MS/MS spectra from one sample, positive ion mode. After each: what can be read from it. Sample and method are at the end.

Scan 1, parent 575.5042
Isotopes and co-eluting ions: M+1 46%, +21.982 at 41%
{pic 575.5035 intensité 100 <C37H67O4+ precursor> | pic 95.0860 intensité 90 <C7H11+> | pic 81.0705 intensité 90 <C6H9+> | pic 67.0549 intensité 58 <C5H7+> | pic 109.1015 intensité 50 <C8H13+> | pic 57.0706 intensité 43 <C4H9+> | pic 71.0862 intensité 42 <C5H11+> | pic 83.0860 intensité 41 <C6H11+> | pic 69.0706 intensité 32 <C5H9+> | pic 85.1017 intensité 31 <C6H13+> | pic 214.9076 intensité 30 | pic 123.1170 intensité 25 <C9H15+> | pic 97.1015 intensité 24 <C7H13+> | pic 121.1015 intensité 22 <C9H13+> | pic 55.0549 intensité 21 <C4H7+> | pic 93.0702 intensité 19 <C7H9+> | pic 135.1169 intensité 15 <C10H15+> | pic 107.0858 intensité 13 <C8H11+> | pic 137.1326 intensité 12 <C10H17+> | pic 79.0547 intensité 12 <C6H7+> | pic 263.2378 intensité 10 <C18H31O+> | pic 239.2368 intensité 10 <C16H31O+> | pic 111.1172 intensité 9 <C8H15+> | pic 60.9438 intensité 8 | pic 133.1010 intensité 8 <C10H13+> | pic 149.1327 intensité 7 <C11H17+> | pic 161.1321 intensité 6 <C12H17+> | pic 163.1481 intensité 5 <C12H19+> | pic 151.1478 intensité 5 <C11H19+> | pic 175.1492 intensité 5 <C13H19+> | pic 99.1174 intensité 4 <C7H15+> | pic 147.1168 intensité 4 <C11H15+> | pic 97.0648 intensité 4 <C6H9O+> | pic 71.0500 intensité 4 <C4H7O+> | pic 304.0051 intensité 4 | pic 165.1644 intensité 4 <C12H21+>}
Interpretation: Ion formula C37H67O4+; adduct and structure open. tR 766 s.

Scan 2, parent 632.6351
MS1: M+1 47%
{pic 264.2686 intensité 100 <C18H34N+> | pic 282.2791 intensité 16 <C18H36NO+> | pic 252.2685 intensité 11 <C17H34N+>}
Interpretation: Cer 18:1;O2/24:0, C42H83NO3, [M+H-H2O]+; ceramide by its class-specific fragments. tR 767 s.

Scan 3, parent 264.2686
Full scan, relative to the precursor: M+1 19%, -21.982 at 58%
{pic 264.2685 intensité 100 <C18H34N+ precursor> | pic 82.0656 intensité 4 <C5H8N+> | pic 96.0811 intensité 1 <C6H10N+> | pic 214.8005 intensité 1 | pic 93.0705 intensité 1 <C7H9+>}
Interpretation: Ion formula C18H34N+; adduct and structure open. Possibly formed in the source. tR 773 s.

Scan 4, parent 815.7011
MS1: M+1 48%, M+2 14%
{pic 184.0736 intensité 100 <C5H15NO4P+> | pic 86.0971 intensité 8 <C5H12N+> | pic 81.0705 intensité 4 <C6H9+>}
Interpretation: Lipid: SM 42:1;O2 (C47H95N2O6P, [M+H]+). tR 776 s.

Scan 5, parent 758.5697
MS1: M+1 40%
{pic 184.0733 intensité 100 <C5H15NO4P+> | pic 86.0969 intensité 6 <C5H12N+>}
Interpretation: [M+H]+ of PC 34:2, C42H80NO8P (rule-based lipid annotation). tR 778 s.

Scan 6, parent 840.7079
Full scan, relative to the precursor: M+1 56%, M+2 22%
{pic 545.4559 intensité 100 <C35H61O4+> | pic 81.0705 intensité 92 <C6H9+> | pic 95.0860 intensité 83 <C7H11+> | pic 67.0548 intensité 57 <C5H7+> | pic 121.1015 intensité 57 <C9H13+> | pic 597.4879 intensité 56 <C39H65O4+> | pic 543.4396 intensité 52 | pic 93.0702 intensité 52 <C7H9+> | pic 109.1013 intensité 48 <C8H13+> | pic 571.4700 intensité 47 | pic 135.1166 intensité 42 <C10H15+> | pic 107.0857 intensité 35 <C8H11+> | pic 83.0861 intensité 33 <C6H11+> | pic 569.4543 intensité 33 | pic 123.1169 intensité 33 <C9H15+> | pic 69.0705 intensité 32 <C5H9+> | pic 79.0548 intensité 30 <C6H7+> | pic 147.1174 intensité 22 <C11H15+> | pic 60.9956 intensité 22 | pic 133.1017 intensité 21 <C10H13+> | pic 97.1014 intensité 19 <C7H13+> | pic 573.4918 intensité 17 <C37H65O4+> | pic 119.0862 intensité 16 <C9H11+> | pic 149.1331 intensité 15 <C11H17+> | pic 261.2234 intensité 14 | pic 161.1323 intensité 13 <C12H17+> | pic 355.0881 intensité 13 | pic 105.0707 intensité 13 <C8H9+> | pic 518.5912 intensité 12 | pic 91.0547 intensité 11 <C7H7+>}
Interpretation: [M+NH4]+ of TG 50:6, C53H90O6 (rule-based lipid annotation). tR 780 s.

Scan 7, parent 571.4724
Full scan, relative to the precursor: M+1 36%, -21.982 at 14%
{pic 81.0704 intensité 100 <C6H9+> | pic 571.4720 intensité 90 <C37H63O4+ precursor> | pic 67.0549 intensité 74 <C5H7+> | pic 95.0860 intensité 70 <C7H11+> | pic 121.1014 intensité 56 <C9H13+> | pic 93.0704 intensité 46 <C7H9+> | pic 83.0861 intensité 40 <C6H11+> | pic 109.1015 intensité 37 <C8H13+> | pic 69.0705 intensité 37 <C5H9+> | pic 135.1170 intensité 34 <C10H15+> | pic 107.0858 intensité 32 <C8H11+> | pic 79.0548 intensité 31 <C6H7+> | pic 123.1171 intensité 28 <C9H15+> | pic 55.0550 intensité 23 <C4H7+> | pic 97.1014 intensité 22 <C7H13+> | pic 133.1012 intensité 19 <C10H13+> | pic 91.0545 intensité 17 <C7H7+> | pic 149.1328 intensité 17 <C11H17+> | pic 119.0858 intensité 15 <C9H11+> | pic 214.9096 intensité 14 | pic 57.0705 intensité 12 <C4H9+> | pic 105.0702 intensité 11 <C8H9+> | pic 214.9368 intensité 11 | pic 237.2213 intensité 11 <C16H29O+> | pic 147.1171 intensité 11 <C11H15+> | pic 137.1327 intensité 10 <C10H17+> | pic 161.1323 intensité 9 <C12H17+> | pic 261.2214 intensité 9 <C18H29O+> | pic 163.1481 intensité 9 <C12H19+> | pic 145.1015 intensité 9 <C11H13+> | pic 99.0810 intensité 7 <C6H11O+> | pic 111.1172 intensité 7 <C8H15+> | pic 125.0963 intensité 7 <C8H13O+> | pic 131.0858 intensité 7 <C10H11+> | pic 302.2052 intensité 6 | pic 175.1481 intensité 6 <C13H19+>}
Interpretation: Ion formula C37H63O4+; adduct and structure open. Likely class: Glycerolipids. tR 781 s.

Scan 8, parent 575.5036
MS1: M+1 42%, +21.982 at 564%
{pic 575.5035 intensité 100 <C37H67O4+ precursor> | pic 95.0860 intensité 80 <C7H11+> | pic 81.0704 intensité 77 <C6H9+> | pic 67.0549 intensité 52 <C5H7+> | pic 57.0706 intensité 50 <C4H9+> | pic 109.1015 intensité 41 <C8H13+> | pic 71.0861 intensité 35 <C5H11+> | pic 83.0860 intensité 32 <C6H11+> | pic 69.0706 intensité 31 <C5H9+> | pic 85.1017 intensité 24 <C6H13+> | pic 123.1171 intensité 21 <C9H15+> | pic 93.0703 intensité 21 <C7H9+> | pic 121.1014 intensité 17 <C9H13+> | pic 55.0550 intensité 17 <C4H7+> | pic 97.1016 intensité 17 <C7H13+> | pic 135.1166 intensité 14 <C10H15+> | pic 107.0860 intensité 13 <C8H11+> | pic 263.2377 intensité 13 <C18H31O+> | pic 239.2381 intensité 12 <C16H31O+> | pic 137.1329 intensité 11 <C10H17+> | pic 302.2058 intensité 10 | pic 133.1015 intensité 9 <C10H13+> | pic 79.0548 intensité 8 <C6H7+> | pic 214.9076 intensité 8 | pic 111.1173 intensité 7 <C8H15+> | pic 149.1331 intensité 6 <C11H17+> | pic 91.0547 intensité 5 <C7H7+> | pic 161.1330 intensité 5 <C12H17+> | pic 175.1482 intensité 5 <C13H19+> | pic 119.0858 intensité 4 <C9H11+> | pic 61.0002 intensité 4 | pic 151.1481 intensité 4 <C11H19+> | pic 245.2282 intensité 4 <C18H29+> | pic 163.1484 intensité 4 <C12H19+> | pic 147.1171 intensité 4 <C11H15+> | pic 105.0706 intensité 4 <C8H9+>}
Interpretation: Ion formula C37H67O4+; adduct and structure open. Likely class: Glycerolipids. tR 782 s.

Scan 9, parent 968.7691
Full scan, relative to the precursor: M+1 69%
{pic 95.0860 intensité 100 <C7H11+> | pic 67.0549 intensité 99 <C5H7+> | pic 81.0705 intensité 99 <C6H9+> | pic 91.0548 intensité 89 <C7H7+> | pic 79.0547 intensité 80 <C6H7+> | pic 93.0702 intensité 80 <C7H9+> | pic 119.0857 intensité 71 <C9H11+> | pic 649.5177 intensité 70 | pic 105.0703 intensité 65 <C8H9+> | pic 131.0858 intensité 62 <C10H11+> | pic 117.0703 intensité 53 <C9H9+> | pic 133.1011 intensité 52 <C10H13+> | pic 121.1014 intensité 51 <C9H13+> | pic 109.1015 intensité 46 <C8H13+> | pic 623.4979 intensité 44 | pic 145.1015 intensité 43 <C11H13+> | pic 201.1639 intensité 43 <C15H21+> | pic 107.0858 intensité 42 <C8H11+> | pic 159.1171 intensité 41 <C12H15+> | pic 337.2736 intensité 33 <C21H37O3+> | pic 69.0705 intensité 32 <C5H9+> | pic 147.1173 intensité 29 <C11H15+> | pic 621.4872 intensité 28 <C41H65O4+> | pic 175.1483 intensité 26 <C13H19+> | pic 135.1170 intensité 25 <C10H15+> | pic 173.1322 intensité 24 <C13H17+> | pic 83.0862 intensité 23 <C6H11+> | pic 129.0702 intensité 21 <C10H9+> | pic 161.1322 intensité 20 <C12H17+> | pic 157.1020 intensité 20 <C12H13+> | pic 187.1481 intensité 19 <C14H19+> | pic 267.2097 intensité 19 | pic 123.1174 intensité 19 <C9H15+> | pic 163.1481 intensité 18 <C12H19+> | pic 647.5074 intensité 18 <C43H67O4+> | pic 97.0652 intensité 18 <C6H9O+>}
Interpretation: Likely formula C63H98O6 ([M+NH4]+, ion C63H102NO6+). Likely class: Glycerolipids. tR 789 s.

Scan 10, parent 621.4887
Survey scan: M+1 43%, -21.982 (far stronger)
{pic 81.0706 intensité 100 <C6H9+> | pic 67.0550 intensité 84 <C5H7+> | pic 95.0862 intensité 84 <C7H11+> | pic 93.0704 intensité 71 <C7H9+> | pic 79.0549 intensité 65 <C6H7+> | pic 91.0549 intensité 59 <C7H7+> | pic 621.4899 intensité 49 <C41H65O4+ precursor> | pic 121.1018 intensité 44 <C9H13+> | pic 119.0859 intensité 43 <C9H11+> | pic 109.1017 intensité 41 <C8H13+> | pic 105.0703 intensité 39 <C8H9+> | pic 107.0860 intensité 35 <C8H11+> | pic 69.0707 intensité 34 <C5H9+> | pic 337.2743 intensité 33 <C21H37O3+> | pic 133.1018 intensité 32 <C10H13+> | pic 131.0858 intensité 31 <C10H11+> | pic 135.1174 intensité 27 <C10H15+> | pic 55.0551 intensité 24 <C4H7+> | pic 83.0862 intensité 23 <C6H11+> | pic 117.0704 intensité 22 <C9H9+> | pic 145.1014 intensité 19 <C11H13+> | pic 147.1167 intensité 19 <C11H15+> | pic 161.1330 intensité 19 <C12H17+> | pic 159.1168 intensité 19 <C12H15+> | pic 123.1176 intensité 17 <C9H15+> | pic 97.0656 intensité 15 <C6H9O+> | pic 57.0707 intensité 14 <C4H9+> | pic 149.1330 intensité 12 <C11H17+> | pic 173.1333 intensité 12 <C13H17+> | pic 129.0705 intensité 11 <C10H9+> | pic 71.0863 intensité 11 <C5H11+> | pic 97.1020 intensité 11 <C7H13+> | pic 175.1486 intensité 10 <C13H19+> | pic 61.0012 intensité 9 | pic 187.1493 intensité 9 <C14H19+> | pic 163.1484 intensité 9 <C12H19+>}
Interpretation: Likely formula C41H66O5 ([M+H-H2O]+, ion C41H65O4+). Likely class: Glycerolipids. tR 792 s.

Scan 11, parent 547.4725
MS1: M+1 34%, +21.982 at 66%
{pic 547.4720 intensité 100 <C35H63O4+ precursor> | pic 81.0705 intensité 76 <C6H9+> | pic 95.0861 intensité 71 <C7H11+> | pic 67.0549 intensité 49 <C5H7+> | pic 57.0706 intensité 43 <C4H9+> | pic 69.0706 intensité 36 <C5H9+> | pic 109.1017 intensité 36 <C8H13+> | pic 71.0862 intensité 33 <C5H11+> | pic 123.1170 intensité 32 <C9H15+> | pic 83.0861 intensité 28 <C6H11+> | pic 121.1015 intensité 27 <C9H13+> | pic 97.1017 intensité 23 <C7H13+> | pic 135.1169 intensité 22 <C10H15+> | pic 85.1020 intensité 21 <C6H13+> | pic 93.0704 intensité 18 <C7H9+> | pic 55.0550 intensité 16 <C4H7+> | pic 211.2061 intensité 13 <C14H27O+> | pic 107.0858 intensité 12 <C8H11+> | pic 111.1173 intensité 12 <C8H15+> | pic 137.1324 intensité 12 <C10H17+> | pic 79.0549 intensité 12 <C6H7+> | pic 237.2218 intensité 10 <C16H29O+> | pic 263.2369 intensité 7 <C18H31O+> | pic 149.1329 intensité 7 <C11H17+> | pic 60.9962 intensité 6 | pic 161.1320 intensité 6 <C12H17+> | pic 119.0859 intensité 6 <C9H11+> | pic 147.1170 intensité 6 <C11H15+> | pic 163.1483 intensité 5 <C12H19+> | pic 91.0547 intensité 5 <C7H7+> | pic 133.1020 intensité 5 <C10H13+> | pic 302.1639 intensité 4 | pic 111.0810 intensité 4 <C7H11O+> | pic 219.2121 intensité 4 <C16H27+> | pic 85.0651 intensité 4 <C5H9O+> | pic 175.1474 intensité 3}
Interpretation: Ion formula C35H63O4+; adduct and structure open. Likely class: Glycerolipids. tR 793 s.

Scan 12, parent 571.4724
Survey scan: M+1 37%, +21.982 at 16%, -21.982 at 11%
{pic 81.0704 intensité 100 <C6H9+> | pic 571.4715 intensité 88 <C37H63O4+ precursor> | pic 95.0860 intensité 84 <C7H11+> | pic 67.0549 intensité 74 <C5H7+> | pic 93.0704 intensité 48 <C7H9+> | pic 121.1014 intensité 45 <C9H13+> | pic 109.1016 intensité 39 <C8H13+> | pic 83.0860 intensité 36 <C6H11+> | pic 69.0705 intensité 34 <C5H9+> | pic 79.0548 intensité 32 <C6H7+> | pic 135.1171 intensité 31 <C10H15+> | pic 123.1173 intensité 30 <C9H15+> | pic 91.0547 intensité 28 <C7H7+> | pic 107.0859 intensité 25 <C8H11+> | pic 57.0706 intensité 25 <C4H9+> | pic 119.0857 intensité 23 <C9H11+> | pic 105.0702 intensité 22 <C8H9+> | pic 55.0550 intensité 22 <C4H7+> | pic 133.1009 intensité 22 <C10H13+> | pic 71.0861 intensité 19 <C5H11+> | pic 97.1014 intensité 19 <C7H13+> | pic 149.1326 intensité 15 <C11H17+> | pic 147.1169 intensité 13 <C11H15+> | pic 85.1018 intensité 12 <C6H13+> | pic 161.1328 intensité 11 <C12H17+> | pic 137.1325 intensité 10 <C10H17+> | pic 159.1176 intensité 9 <C12H15+> | pic 175.1489 intensité 9 <C13H19+> | pic 313.2747 intensité 8 <C19H37O3+> | pic 99.0808 intensité 8 <C6H11O+> | pic 173.1331 intensité 7 <C13H17+> | pic 97.0652 intensité 7 <C6H9O+> | pic 117.0706 intensité 7 <C9H9+> | pic 131.0854 intensité 7 <C10H11+> | pic 111.1169 intensité 6 <C8H15+> | pic 237.2215 intensité 6 <C16H29O+>}
Interpretation: Ion formula C37H63O4+; adduct and structure open. tR 795 s.

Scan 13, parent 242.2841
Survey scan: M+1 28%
{pic 242.2842 intensité 100 <C16H36N+ precursor> | pic 142.1590 intensité 3 <C9H20N+> | pic 186.2216 intensité 2 <C12H28N+ (loss of C4H8)> | pic 184.2061 intensité 1 <C12H26N+ (loss of C4H10)> | pic 215.1678 intensité 1 | pic 215.1440 intensité 1}
Interpretation: Ion formula C16H36N+; adduct and structure open. tR 797 s.

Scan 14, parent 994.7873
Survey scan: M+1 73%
{pic 81.0705 intensité 100 <C6H9+> | pic 95.0861 intensité 89 <C7H11+> | pic 91.0549 intensité 83 <C7H7+> | pic 649.5197 intensité 80 <C43H69O4+> | pic 131.0859 intensité 69 <C10H11+> | pic 93.0707 intensité 64 <C7H9+> | pic 79.0549 intensité 60 <C6H7+> | pic 107.0862 intensité 56 <C8H11+> | pic 105.0706 intensité 51 <C8H9+> | pic 119.0863 intensité 50 <C9H11+> | pic 145.1017 intensité 47 <C11H13+> | pic 109.1015 intensité 46 <C8H13+> | pic 133.1017 intensité 43 <C10H13+> | pic 121.1017 intensité 41 <C9H13+> | pic 117.0703 intensité 38 <C9H9+> | pic 647.5018 intensité 31 | pic 135.1170 intensité 28 <C10H15+> | pic 302.1613 intensité 28 <C14H24NO6+> | pic 123.1173 intensité 28 <C9H15+> | pic 83.0862 intensité 28 <C6H11+> | pic 147.1173 intensité 27 <C11H15+> | pic 159.1172 intensité 26 <C12H15+> | pic 697.5135 intensité 26 | pic 69.0706 intensité 26 <C5H9+> | pic 143.0858 intensité 23 <C11H11+> | pic 157.1016 intensité 23 <C12H13+> | pic 173.1334 intensité 22 <C13H17+> | pic 129.0702 intensité 18 <C10H9+> | pic 171.1173 intensité 18 <C13H15+> | pic 161.1329 intensité 18 <C12H17+> | pic 201.1640 intensité 18 <C15H21+> | pic 263.2370 intensité 17 <C18H31O+> | pic 175.1484 intensité 16 <C13H19+> | pic 187.1484 intensité 16 <C14H19+> | pic 185.1335 intensité 14 <C14H17+> | pic 337.2732 intensité 13}
Interpretation: Ion formula C65H104NO6+; adduct and structure open. tR 798 s.

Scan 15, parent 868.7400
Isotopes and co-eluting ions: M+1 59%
{pic 81.0705 intensité 100 <C6H9+> | pic 571.4720 intensité 100 <C37H63O4+> | pic 573.4907 intensité 85 <C37H65O4+> | pic 95.0861 intensité 83 <C7H11+> | pic 67.0551 intensité 78 <C5H7+> | pic 597.4897 intensité 72 <C39H65O4+> | pic 121.1016 intensité 51 <C9H13+> | pic 109.1015 intensité 50 <C8H13+> | pic 107.0862 intensité 41 <C8H11+> | pic 93.0706 intensité 41 <C7H9+> | pic 69.0706 intensité 37 <C5H9+> | pic 135.1172 intensité 35 <C10H15+> | pic 79.0549 intensité 31 <C6H7+> | pic 149.1326 intensité 29 <C11H17+> | pic 133.1021 intensité 27 <C10H13+> | pic 83.0861 intensité 26 <C6H11+> | pic 123.1172 intensité 26 <C9H15+> | pic 97.1017 intensité 23 <C7H13+> | pic 263.2371 intensité 21 <C18H31O+> | pic 261.2227 intensité 20 <C18H29O+> | pic 105.0703 intensité 19 <C8H9+> | pic 60.9916 intensité 16 <CHO3+> | pic 137.1331 intensité 14 <C10H17+> | pic 60.9952 intensité 13 | pic 147.1177 intensité 13 <C11H15+> | pic 237.2210 intensité 12 | pic 91.0548 intensité 11 <C7H7+> | pic 287.9519 intensité 10 | pic 363.7325 intensité 10 | pic 163.1486 intensité 10 <C12H19+>}
Interpretation: triacylglycerol; TG 52:6; C55H94O6; [M+NH4]+. tR 801 s.

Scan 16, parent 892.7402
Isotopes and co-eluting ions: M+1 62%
{pic 95.0861 intensité 100 <C7H11+> | pic 573.4896 intensité 97 <C37H65O4+> | pic 81.0705 intensité 96 <C6H9+> | pic 547.4734 intensité 84 <C35H63O4+> | pic 67.0550 intensité 82 <C5H7+> | pic 93.0706 intensité 69 <C7H9+> | pic 109.1017 intensité 63 <C8H13+> | pic 79.0547 intensité 61 <C6H7+> | pic 121.1013 intensité 60 <C9H13+> | pic 69.0705 intensité 51 <C5H9+> | pic 91.0548 intensité 45 <C7H7+> | pic 214.8458 intensité 42 | pic 107.0859 intensité 41 <C8H11+> | pic 131.0858 intensité 39 <C10H11+> | pic 119.0854 intensité 36 <C9H11+> | pic 214.8651 intensité 34 | pic 117.0701 intensité 31 <C9H9+> | pic 621.4904 intensité 31 <C41H65O4+> | pic 214.8262 intensité 31 | pic 135.1167 intensité 29 <C10H15+> | pic 133.1018 intensité 29 <C10H13+> | pic 159.1173 intensité 27 <C12H15+> | pic 145.1023 intensité 27 <C11H13+> | pic 201.1640 intensité 26 <C15H21+> | pic 237.2212 intensité 26 <C16H29O+> | pic 83.0859 intensité 25 <C6H11+> | pic 175.1487 intensité 24 <C13H19+> | pic 571.4684 intensité 21 | pic 149.1322 intensité 21 <C11H17+> | pic 123.1171 intensité 20 <C9H15+> | pic 171.1161 intensité 20 | pic 97.1015 intensité 19 <C7H13+> | pic 105.0703 intensité 19 <C8H9+> | pic 597.4857 intensité 18 | pic 147.1163 intensité 16 | pic 456.9444 intensité 16}
Interpretation: Lipid: TG 54:8 (C57H94O6, [M+NH4]+). tR 801 s.

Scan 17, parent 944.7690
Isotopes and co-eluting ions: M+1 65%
{pic 67.0550 intensité 100 <C5H7+> | pic 95.0859 intensité 96 <C7H11+> | pic 81.0704 intensité 95 <C6H9+> | pic 93.0705 intensité 85 <C7H9+> | pic 91.0546 intensité 73 <C7H7+> | pic 121.1015 intensité 71 <C9H13+> | pic 79.0548 intensité 71 <C6H7+> | pic 625.5203 intensité 66 <C41H69O4+> | pic 107.0857 intensité 65 <C8H11+> | pic 623.4994 intensité 56 | pic 119.0856 intensité 54 <C9H11+> | pic 105.0703 intensité 51 <C8H9+> | pic 131.0857 intensité 49 <C10H11+> | pic 133.1012 intensité 48 <C10H13+> | pic 109.1014 intensité 44 <C8H13+> | pic 117.0701 intensité 42 <C9H9+> | pic 135.1166 intensité 38 <C10H15+> | pic 145.1007 intensité 35 <C11H13+> | pic 69.0705 intensité 34 <C5H9+> | pic 337.2759 intensité 34 <C21H37O3+> | pic 147.1173 intensité 33 <C11H15+> | pic 597.4821 intensité 33 | pic 159.1162 intensité 29 | pic 163.1478 intensité 28 <C12H19+> | pic 175.1478 intensité 24 <C13H19+> | pic 173.1319 intensité 24 | pic 649.5174 intensité 23 | pic 123.1169 intensité 23 <C9H15+> | pic 129.0701 intensité 21 <C10H9+> | pic 647.5029 intensité 20 <C43H67O4+> | pic 83.0859 intensité 18 <C6H11+> | pic 157.1020 intensité 18 <C12H13+> | pic 149.1331 intensité 17 <C11H17+> | pic 171.1169 intensité 17 <C13H15+> | pic 201.1632 intensité 17 | pic 227.1806 intensité 17 <C17H23+>}
Interpretation: Likely formula C61H98O6 ([M+NH4]+, ion C61H102NO6+). tR 803 s.

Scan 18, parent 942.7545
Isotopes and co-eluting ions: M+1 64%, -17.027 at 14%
{pic 91.0549 intensité 100 <C7H7+> | pic 81.0704 intensité 97 <C6H9+> | pic 131.0856 intensité 96 <C10H11+> | pic 95.0859 intensité 87 <C7H11+> | pic 313.2737 intensité 85 <C19H37O3+> | pic 93.0705 intensité 78 <C7H9+> | pic 623.5042 intensité 75 <C41H67O4+> | pic 117.0698 intensité 70 <C9H9+> | pic 67.0549 intensité 69 <C5H7+> | pic 79.0546 intensité 66 <C6H7+> | pic 145.1009 intensité 65 <C11H13+> | pic 105.0702 intensité 62 <C8H9+> | pic 109.1013 intensité 62 <C8H13+> | pic 119.0855 intensité 60 <C9H11+> | pic 214.7846 intensité 51 | pic 201.1631 intensité 50 | pic 121.1011 intensité 50 <C9H13+> | pic 71.0860 intensité 47 <C5H11+> | pic 107.0855 intensité 45 <C8H11+> | pic 597.4875 intensité 42 <C39H65O4+> | pic 159.1167 intensité 41 <C12H15+> | pic 214.7647 intensité 39 | pic 85.1015 intensité 35 <C6H13+> | pic 83.0861 intensité 35 <C6H11+> | pic 69.0704 intensité 35 <C5H9+> | pic 133.1010 intensité 34 <C10H13+> | pic 171.1169 intensité 33 <C13H15+> | pic 161.1324 intensité 30 <C12H17+> | pic 143.0852 intensité 30 <C11H11+> | pic 157.1012 intensité 29 <C12H13+> | pic 214.8047 intensité 29 | pic 147.1166 intensité 29 <C11H15+> | pic 135.1168 intensité 28 <C10H15+> | pic 173.1319 intensité 26 | pic 185.1324 intensité 25 <C14H17+> | pic 267.2128 intensité 25 <C20H27+>}
Interpretation: Likely formula C61H96O6 ([M+NH4]+, ion C61H100NO6+). Likely class: Glycerolipids. tR 803 s.

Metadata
Sample origin: Mus musculus
Instrument: Thermo Q Exactive HF-X Orbitrap
Sample: strain: C57BL/6J; method: reversed phase C18 lipidomics, positive/negative switching; genotype: p53 K316P mutant; material: liver; extract: water/methanol/MTBE liquid-liquid partition; experimental factor(s): p53 K316P m/m
Dataset: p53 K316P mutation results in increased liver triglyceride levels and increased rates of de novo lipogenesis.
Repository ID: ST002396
